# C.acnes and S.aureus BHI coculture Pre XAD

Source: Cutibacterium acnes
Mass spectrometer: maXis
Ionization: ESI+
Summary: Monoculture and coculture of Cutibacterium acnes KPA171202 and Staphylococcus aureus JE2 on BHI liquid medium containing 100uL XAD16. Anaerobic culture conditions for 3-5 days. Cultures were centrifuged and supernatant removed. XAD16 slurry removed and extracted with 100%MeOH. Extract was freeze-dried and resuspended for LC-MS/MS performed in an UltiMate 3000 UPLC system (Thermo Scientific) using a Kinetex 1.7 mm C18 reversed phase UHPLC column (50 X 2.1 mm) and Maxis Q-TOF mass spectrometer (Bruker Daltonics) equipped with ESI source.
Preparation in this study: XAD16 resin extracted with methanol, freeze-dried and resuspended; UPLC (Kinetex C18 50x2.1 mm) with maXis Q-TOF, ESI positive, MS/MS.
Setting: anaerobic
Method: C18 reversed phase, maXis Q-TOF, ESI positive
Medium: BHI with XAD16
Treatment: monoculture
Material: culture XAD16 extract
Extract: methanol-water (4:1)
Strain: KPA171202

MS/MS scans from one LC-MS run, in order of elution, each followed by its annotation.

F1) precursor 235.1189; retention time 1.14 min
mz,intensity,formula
235.119,100,C11H15N4O2+ precursor
110.071,87,C5H8N3+
162.103,17,C9H12N3+
207.124,16,C10H15N4O+
217.108,10,C11H13N4O+
154.074,7,
111.073,6,
129.101,5,
166.061,5,C7H8N3O2+
149.072,4,C8H9N2O+
-> Composition C11H15N4O2+; not identified further.

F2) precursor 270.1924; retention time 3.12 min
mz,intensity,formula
211.145,100,C11H19N2O2+
183.149,57,C10H19N2O+
270.193,16,C12H24N5O2+ precursor
212.149,13,
98.061,13,
166.123,12,C10H16NO+
184.153,8,
138.127,7,C9H16N+
141.102,6,C7H13N2O+
253.164,5,C12H21N4O2+
113.106,4,C6H13N2+
-> Ion C12H24N5O2+, likely [M+H]+ of C12H23N5O2; structure open.
Ranked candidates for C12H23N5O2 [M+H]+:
- cyclo(L-Leu-Arg), CC(C)CC1NC(=O)C(CCCNC(=N)N)NC1=O 44%
- CCC(C)C1NC(=O)C(CCCNC(=N)N)NC1=O (in silico) 7%
- other 49%

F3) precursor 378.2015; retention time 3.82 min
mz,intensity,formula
136.076,100,C8H10NO+
235.145,25,C13H19N2O2+
116.072,20,
110.072,16,C5H8N3+
129.102,15,C6H13N2O+
120.080,13,C8H10N+
169.132,11,
173.089,8,
175.120,6,
201.123,5,C9H17N2O3+
190.124,5,
119.051,4,
213.118,4,
181.100,4,
127.088,4,
-> Ion C19H28N3O5+, likely [M+H]+ of C19H27N3O5; structure open.
Ranked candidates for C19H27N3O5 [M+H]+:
- Tyr-Val-Pro, CC(C)C(NC(=O)C(N)Cc1ccc(O)cc1)C(=O)N1CCCC1C(=O)O 39%
- Val-Tyr-Pro, CC(C)C(N)C(=O)NC(Cc1ccc(O)cc1)C(=O)N1CCCC1C(=O)O 18%
- other 43%

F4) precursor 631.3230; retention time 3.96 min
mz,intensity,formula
631.323,100,C26H47N8O8S+ precursor
229.155,25,C11H21N2O3+
255.109,22,
272.136,21,C10H18N5O4+
518.239,15,C20H36N7O7S+
614.297,15,C26H44N7O8S+
227.113,12,
213.087,7,
358.154,7,C14H24N5O4S+
183.122,7,
403.175,6,
375.179,5,
519.237,5,C24H35N6O5S+
386.150,5,
501.210,5,C20H33N6O7S+
230.158,4,
615.301,4,
112.087,3,C5H10N3+
360.191,3,
157.108,3,C6H13N4O+
273.137,3,
256.113,3,
171.077,3,C7H11N2O3+
244.128,2,C10H18N3O4+
175.121,2,
212.103,2,C9H14N3O3+
613.314,2,C26H45N8O7S+
616.297,2,
155.081,2,C7H11N2O2+
143.081,2,C6H11N2O2+
228.120,2,
140.081,2,C6H10N3O+
183.148,2,C10H19N2O+
203.103,2,
314.169,2,
217.119,1,C10H13N6+
-> Ion C26H47N8O8S+, likely [M+H]+ of C26H46N8O8S; structure open. Likely class: Polypeptides.
Ranked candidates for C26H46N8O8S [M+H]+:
- CCC(C)C(NC(=O)C1CCCN1C(=O)C(CCSC)NC(=O)C(CC(=O)O)NC(=O)C(N)CCCNC(=N)N)C(=O)O (in silico) 11%
- other 89%

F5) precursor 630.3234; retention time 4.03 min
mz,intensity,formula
244.129,100,C10H18N3O4+
630.322,16,C30H44N7O8+ precursor
147.076,15,C5H11N2O3+
245.130,13,
391.196,8,C19H27N4O5+
240.133,8,C11H18N3O3+
369.191,7,
227.102,6,C10H15N2O4+
387.202,5,
129.102,4,C6H13N2O+
-> Ion C30H44N7O8+, likely [M+H]+ of C30H43N7O8; structure open.
Ranked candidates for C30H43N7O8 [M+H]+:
- NCCCCC(NC(=O)C1CCC(=O)N1)C(=O)NC(Cc1ccccc1)C(=O)N1CCCC1C(=O)NC(CCC(N)=O)C(=O)O (in silico) 23%
- other 77%

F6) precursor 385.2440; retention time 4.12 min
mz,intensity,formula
215.139,100,C10H19N2O3+
155.081,39,C7H11N2O2+
127.086,30,C6H11N2O+
272.160,22,C12H22N3O4+
216.142,13,
169.133,7,C9H17N2O+
226.156,5,
255.135,4,C12H19N2O4+
-> Ion C18H33N4O5+, likely [M+H]+ of C18H32N4O5; structure open.
Ranked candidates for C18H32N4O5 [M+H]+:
- CCC(C)C(N)C(=O)NCC(=O)N1CCCC1C(=O)NC(C(=O)O)C(C)C (in silico) 11%
- CC(C)CC(N)C(=O)NCC(=O)N1CCCC1C(=O)NC(C(=O)O)C(C)C (in silico) 11%
- other 78%

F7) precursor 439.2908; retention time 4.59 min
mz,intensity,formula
183.149,100,C10H19N2O+
211.144,90,C11H19N2O2+
229.154,26,C11H21N2O3+
116.071,12,C5H10NO2+
212.147,11,
184.153,8,
324.228,8,C17H30N3O3+
326.208,7,
439.292,4,C22H39N4O5+ precursor
-> Ion C22H39N4O5+, likely [M+H]+ of C22H38N4O5; structure open. Likely class: Polypeptides.
Ranked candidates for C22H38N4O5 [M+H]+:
- CC(C)CC(N)C(=O)N1CCCC1C(=O)NC(CC(C)C)C(=O)N1CCCC1C(=O)O (in silico) 7%
- CCC(C)C(N)C(=O)N1CCCC1C(=O)NC(CC(C)C)C(=O)N1CCCC1C(=O)O (in silico) 4%
- CCC(C)C(NC(=O)C1CCCN1C(=O)C(N)CC(C)C)C(=O)N1CCCC1C(=O)O (in silico) 3%
- other 86%

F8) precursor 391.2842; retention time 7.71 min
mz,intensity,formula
373.275,100,C24H37O3+
355.258,24,
177.127,19,C12H17O+
173.132,13,C13H17+
374.272,13,
191.145,10,
161.133,9,C12H17+
185.133,9,C14H17+
171.015,9,
168.077,9,
375.277,8,
181.120,8,
105.067,7,
120.084,7,
201.132,7,
227.047,7,
337.253,7,C24H33O+
135.081,7,C9H11O+
135.114,7,
159.118,7,
135.007,7,
199.083,6,
133.103,6,
175.148,6,C13H19+
198.128,6,
186.139,6,
251.184,6,
149.027,6,
163.159,6,
295.205,6,C21H27O+
121.066,6,
129.073,5,
162.139,5,
227.145,5,
189.087,5,
200.152,5,
-> Composition C24H39O4+; not identified further.
Ranked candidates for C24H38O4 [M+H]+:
- 3a,7k-chenodeoxy-cholic-acid, CC(CCC(=O)O)C1CCC2C3C(=O)CC4CC(O)CCC4(C)C3CCC12C 10%
- CC(CCC(=O)O)C1CCC2C3CC(=O)C4CC(O)CCC4(C)C3CCC12C 4%
- 1alpha-Hydroxy-3-oxo-5beta-cholan-24-oic Acid, CC(CCC(=O)O)C1CCC2C3CCC4CC(=O)CC(O)C4(C)C3CCC12C 4%
- other 82%

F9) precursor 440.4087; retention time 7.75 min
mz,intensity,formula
340.320,100,C21H42NO2+
283.263,62,C18H35O2+
440.408,29,C27H54NO3+ precursor
341.324,17,
284.270,13,
300.289,10,C18H38NO2+
438.198,8,
102.093,6,
285.266,5,
-> Ion C27H54NO3+, likely [M+H]+ of C27H53NO3; structure open.
Ranked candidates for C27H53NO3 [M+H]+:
- CCCCCCCCCCCCCCCC(=O)OCCN1C(C)(C)CC(O)CC1(C)C (in silico) 21%
- other 79%

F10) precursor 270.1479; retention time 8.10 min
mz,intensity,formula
224.144,100,C16H18N+
121.089,44,C8H11N+•
131.072,22,C9H9N+•
209.118,22,
103.055,16,C8H7+
225.147,16,
132.081,13,C9H10N+
146.096,13,C10H12N+
134.101,9,
130.065,9,C9H8N+
148.089,7,
194.097,7,C14H12N+
105.036,6,
184.109,6,
226.148,6,
136.095,6,
161.095,6,
233.230,5,
-> Ion C17H20NO2+, likely [M+H]+ of C17H19NO2; structure open.
Ranked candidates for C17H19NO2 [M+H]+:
- Cc1cc(C)cc(NC(Cc2ccccc2)C(=O)O)c1 (in silico) 9%
- 2-(3,4-dimethylanilino)-3-phenylpropanoic acid, Cc1ccc(NC(Cc2ccccc2)C(=O)O)cc1C 9%
- 2-(2,6-dimethylanilino)-3-phenylpropanoic acid, Cc1cccc(C)c1NC(Cc1ccccc1)C(=O)O 8%
- other 74%

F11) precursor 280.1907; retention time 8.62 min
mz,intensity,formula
224.128,100,C12H18NO3+
280.191,51,C16H26NO3+ precursor
225.131,13,
195.089,12,C10H13NO3+•
150.091,7,C9H12NO+
152.107,6,C9H14NO+
-> Ion C16H26NO3+, likely [M+H]+ of C16H25NO3; structure open.

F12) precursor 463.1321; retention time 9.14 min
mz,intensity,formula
225.042,100,
299.062,83,
223.064,41,
300.062,30,
226.043,15,
285.010,12,
283.031,11,
301.056,10,
281.050,9,
227.024,7,
167.059,7,C11H7N2+
207.034,7,
293.137,5,
284.030,5,
211.026,5,
169.037,5,
355.070,5,
197.081,5,C8H15F2OS+
359.016,5,
378.101,4,
282.044,4,
-> Composition C23H22F3N2O3S+; not identified further.

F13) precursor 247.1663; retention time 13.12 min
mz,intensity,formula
124.087,100,C6H10N3+
148.088,50,
125.090,13,
149.088,8,
206.140,8,C10H16N5+
165.111,7,
153.981,7,
189.117,7,
136.060,7,
156.067,6,
226.890,6,
188.091,6,
118.966,5,
212.950,5,
197.123,4,
105.013,4,
166.121,4,
166.052,4,
198.014,4,
113.079,4,
153.042,4,
158.986,4,
-> Composition C12H19N6+; not identified further. This ion alone may not settle the call.
